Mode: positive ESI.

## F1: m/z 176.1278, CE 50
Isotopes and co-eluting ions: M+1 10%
59.0492|17 <C3H7O+>
60.0807|72 <C3H10N+>
61.0283|14 <C2H5O2+>
71.0491|10 <C4H7O+>
85.0283|41 <C4H5O2+>
89.0232|44 <C3H5O3+>
89.0600|10 <C4H9O2+>
117.0546|82 <C5H9O3+>
176.1280|100 <C8H18NO3+ precursor>
Annotation: Ion formula C8H18NO3+; adduct and structure open. (p = 1.00). RT = 7.7 min

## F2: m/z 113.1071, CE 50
69.8814|6
70.0653|25 <C4H8N+>
96.0810|21 <C6H10N+>
113.1072|100 <C6H13N2+ precursor>
Annotation: Ion formula C6H13N2+; adduct and structure open. (p = 1.00). RT = 7.7 min

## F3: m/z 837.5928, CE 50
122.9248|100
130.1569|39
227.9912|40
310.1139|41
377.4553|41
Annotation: Unknown. RT = 7.7 min

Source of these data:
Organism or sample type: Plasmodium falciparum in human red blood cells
Acquired on: Thermo Orbitrap Exploris 240
Time: 8 h
Treatment: vehicle (DMSO)
Strain: PfD7-GFP
Health: infected
Material: red blood cells
This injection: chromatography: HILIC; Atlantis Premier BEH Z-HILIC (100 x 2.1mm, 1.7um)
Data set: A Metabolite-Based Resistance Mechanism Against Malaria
